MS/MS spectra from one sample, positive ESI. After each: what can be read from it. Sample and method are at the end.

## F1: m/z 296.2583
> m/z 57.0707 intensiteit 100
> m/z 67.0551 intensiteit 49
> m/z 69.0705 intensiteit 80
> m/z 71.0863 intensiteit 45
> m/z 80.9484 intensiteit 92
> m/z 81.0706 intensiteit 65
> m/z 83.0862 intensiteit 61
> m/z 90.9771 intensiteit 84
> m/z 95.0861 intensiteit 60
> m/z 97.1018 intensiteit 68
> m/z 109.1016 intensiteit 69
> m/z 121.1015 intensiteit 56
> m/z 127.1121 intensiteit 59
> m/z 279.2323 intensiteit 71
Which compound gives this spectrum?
Ion formula C18H34NO2+; adduct and structure open. Estimated probability 0.99. Retention time: 368 s.
Annotated peaks: m/z 279.2323 C18H31O2+ loss of NH3 | m/z 127.1121 C8H15O+ | m/z 121.1015 C9H13+ | m/z 109.1016 C8H13+ | m/z 97.1018 C7H13+ | m/z 95.0861 C7H11+ | m/z 83.0862 C6H11+ | m/z 81.0706 C6H9+ | m/z 71.0863 C5H11+ | m/z 69.0705 C5H9+ | m/z 67.0551 C5H7+ | m/z 57.0707 C4H9+

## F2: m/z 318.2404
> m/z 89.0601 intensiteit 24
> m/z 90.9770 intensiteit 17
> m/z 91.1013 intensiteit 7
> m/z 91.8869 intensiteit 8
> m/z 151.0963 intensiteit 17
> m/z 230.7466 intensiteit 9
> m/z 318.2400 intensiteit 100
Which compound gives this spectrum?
Ion formula C18H33NNaO2+; adduct and structure open. Another ion of the same compound would help confirm this. Estimated probability 0.98. Retention time: 358 s.

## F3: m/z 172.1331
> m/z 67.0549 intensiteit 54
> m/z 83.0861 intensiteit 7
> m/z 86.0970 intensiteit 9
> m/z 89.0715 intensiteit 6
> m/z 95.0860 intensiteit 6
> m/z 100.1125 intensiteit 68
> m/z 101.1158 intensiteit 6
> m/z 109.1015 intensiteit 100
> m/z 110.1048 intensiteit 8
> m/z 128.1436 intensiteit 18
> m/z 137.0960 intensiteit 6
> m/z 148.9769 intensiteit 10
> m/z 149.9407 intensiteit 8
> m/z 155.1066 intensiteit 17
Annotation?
Ion formula C9H18NO2+; adduct and structure open. Estimated probability 1.00. Retention time: 358 s.
Annotated peaks: m/z 155.1066 C9H15O2+ loss of NH3 | m/z 137.0960 C9H13O+ loss of H2O + NH3 | m/z 109.1015 C8H13+ loss of CH5NO2 | m/z 95.0860 C7H11+ loss of C2H7NO2 | m/z 83.0861 C6H11+ loss of C3H7NO2 | m/z 67.0549 C5H7+

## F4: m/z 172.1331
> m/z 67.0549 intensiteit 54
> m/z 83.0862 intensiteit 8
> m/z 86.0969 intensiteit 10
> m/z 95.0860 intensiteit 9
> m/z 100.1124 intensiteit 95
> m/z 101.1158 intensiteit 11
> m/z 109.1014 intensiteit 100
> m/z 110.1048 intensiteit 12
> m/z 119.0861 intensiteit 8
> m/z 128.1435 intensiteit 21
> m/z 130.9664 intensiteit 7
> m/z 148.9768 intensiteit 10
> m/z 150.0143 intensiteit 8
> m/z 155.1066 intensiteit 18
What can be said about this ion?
Ion formula C9H18NO2+; adduct and structure open. Estimated probability 1.00. Retention time: 337 s.
Annotated peaks: m/z 155.1066 C9H15O2+ loss of NH3 | m/z 119.0861 C9H11+ loss of 2 H2O + NH3 | m/z 109.1014 C8H13+ loss of CH5NO2 | m/z 95.0860 C7H11+ loss of C2H7NO2 | m/z 83.0862 C6H11+ loss of C3H7NO2 | m/z 67.0549 C5H7+

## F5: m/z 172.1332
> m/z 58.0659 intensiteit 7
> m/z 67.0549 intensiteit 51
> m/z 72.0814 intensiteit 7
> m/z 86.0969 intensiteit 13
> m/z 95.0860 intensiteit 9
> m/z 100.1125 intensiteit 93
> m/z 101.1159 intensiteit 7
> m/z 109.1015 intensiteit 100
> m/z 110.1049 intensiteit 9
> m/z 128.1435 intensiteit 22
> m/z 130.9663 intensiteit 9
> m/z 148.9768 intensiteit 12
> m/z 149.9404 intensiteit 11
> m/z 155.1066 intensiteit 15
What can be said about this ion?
Ion formula C9H18NO2+; adduct and structure open. Estimated probability 1.00. Retention time: 348 s.
Annotated peaks: m/z 155.1066 C9H15O2+ loss of NH3 | m/z 109.1015 C8H13+ loss of CH5NO2 | m/z 95.0860 C7H11+ loss of C2H7NO2 | m/z 67.0549 C5H7+

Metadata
Acquired on: Q Exactive
Study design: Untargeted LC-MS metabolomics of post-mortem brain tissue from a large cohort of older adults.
This injection: run type: blank
Project: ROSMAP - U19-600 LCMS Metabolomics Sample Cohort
